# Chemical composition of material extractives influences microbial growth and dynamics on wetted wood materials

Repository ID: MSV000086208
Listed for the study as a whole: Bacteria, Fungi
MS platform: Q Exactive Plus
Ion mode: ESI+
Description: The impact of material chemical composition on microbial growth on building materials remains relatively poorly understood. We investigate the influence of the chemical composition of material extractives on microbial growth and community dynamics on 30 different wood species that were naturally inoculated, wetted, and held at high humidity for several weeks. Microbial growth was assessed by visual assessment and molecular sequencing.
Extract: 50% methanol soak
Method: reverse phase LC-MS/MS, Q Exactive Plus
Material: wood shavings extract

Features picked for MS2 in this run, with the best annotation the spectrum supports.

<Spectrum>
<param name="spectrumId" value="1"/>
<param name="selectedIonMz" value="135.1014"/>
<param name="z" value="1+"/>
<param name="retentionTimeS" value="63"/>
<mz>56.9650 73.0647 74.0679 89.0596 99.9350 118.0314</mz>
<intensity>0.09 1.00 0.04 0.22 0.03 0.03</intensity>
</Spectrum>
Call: C6H15O3+; most likely C6H14O3 as [M+H]+. No structure assigned. Class: Organooxygen compounds. Confidence 0.99.
Peak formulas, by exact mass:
- 89.0596 = C4H9O2+
- 73.0647 = C4H9O+
Candidates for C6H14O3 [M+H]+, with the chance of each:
- 2-(2-Ethoxyethoxy)ethanol, CCOCCOCCO: 0.59
- other: 0.41

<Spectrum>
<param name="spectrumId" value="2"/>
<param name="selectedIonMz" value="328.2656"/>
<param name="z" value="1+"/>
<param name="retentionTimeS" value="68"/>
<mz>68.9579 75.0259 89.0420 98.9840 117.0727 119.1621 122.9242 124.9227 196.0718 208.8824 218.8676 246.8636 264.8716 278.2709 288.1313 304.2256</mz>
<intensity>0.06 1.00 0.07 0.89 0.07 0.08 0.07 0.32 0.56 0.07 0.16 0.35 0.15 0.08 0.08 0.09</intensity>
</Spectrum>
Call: Not annotated.

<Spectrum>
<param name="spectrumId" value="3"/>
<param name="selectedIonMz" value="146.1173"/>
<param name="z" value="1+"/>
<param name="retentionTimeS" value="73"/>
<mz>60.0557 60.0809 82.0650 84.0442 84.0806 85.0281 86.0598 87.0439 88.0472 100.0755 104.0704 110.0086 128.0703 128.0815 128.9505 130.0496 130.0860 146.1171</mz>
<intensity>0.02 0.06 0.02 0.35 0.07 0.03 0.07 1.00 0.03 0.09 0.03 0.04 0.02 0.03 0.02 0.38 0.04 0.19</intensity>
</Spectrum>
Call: Composition C7H16NO2+; not identified further. Confidence 1.00.
Peak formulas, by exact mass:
- 146.1171 = C7H16NO2+ (precursor)
- 130.0860 = C6H12NO2+
- 100.0755 = C5H10NO+
- 87.0439 = C4H7O2+
- 86.0598 = C4H8NO+
- 84.0806 = C5H10N+
- 84.0442 = C4H6NO+
- 60.0809 = C3H10N+

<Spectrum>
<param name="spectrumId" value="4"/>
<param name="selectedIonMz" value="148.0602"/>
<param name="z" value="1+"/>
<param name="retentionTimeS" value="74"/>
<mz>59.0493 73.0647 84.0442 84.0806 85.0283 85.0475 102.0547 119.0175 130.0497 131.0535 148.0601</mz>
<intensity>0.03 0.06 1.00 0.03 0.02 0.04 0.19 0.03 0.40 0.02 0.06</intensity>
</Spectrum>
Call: Neutral formula C5H9NO4 ([M+H]+); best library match glutamic acid, SMILES NC(CCC(=O)O)C(=O)O. Compound class: Organic acids and derivatives > Carboxylic acids and derivatives.
Peak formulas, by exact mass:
- 148.0601 = C5H10NO4+ (precursor)
- 130.0497 = C5H8NO3+
- 102.0547 = C4H8NO2+
- 85.0283 = C4H5O2+
- 84.0442 = C4H6NO+

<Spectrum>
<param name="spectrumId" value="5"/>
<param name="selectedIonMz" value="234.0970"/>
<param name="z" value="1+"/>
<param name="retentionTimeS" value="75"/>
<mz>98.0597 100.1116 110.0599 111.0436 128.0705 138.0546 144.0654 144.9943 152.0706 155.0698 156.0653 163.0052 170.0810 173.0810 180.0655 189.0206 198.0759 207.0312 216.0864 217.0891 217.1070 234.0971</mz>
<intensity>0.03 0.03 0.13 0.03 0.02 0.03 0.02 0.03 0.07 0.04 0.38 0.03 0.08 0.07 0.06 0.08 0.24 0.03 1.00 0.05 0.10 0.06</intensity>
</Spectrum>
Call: C9H16NO6+; most likely C9H15NO6 as [M+H]+. No structure assigned. Confidence 0.94.
Peak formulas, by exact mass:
- 234.0971 = C9H16NO6+ (precursor)
- 216.0864 = C9H14NO5+
- 198.0759 = C9H12NO4+
- 180.0655 = C9H10NO3+
- 173.0810 = C8H13O4+
- 170.0810 = C8H12NO3+
- 156.0653 = C7H10NO3+
- 155.0698 = C8H11O3+
- 152.0706 = C8H10NO2+
- 110.0599 = C6H8NO+
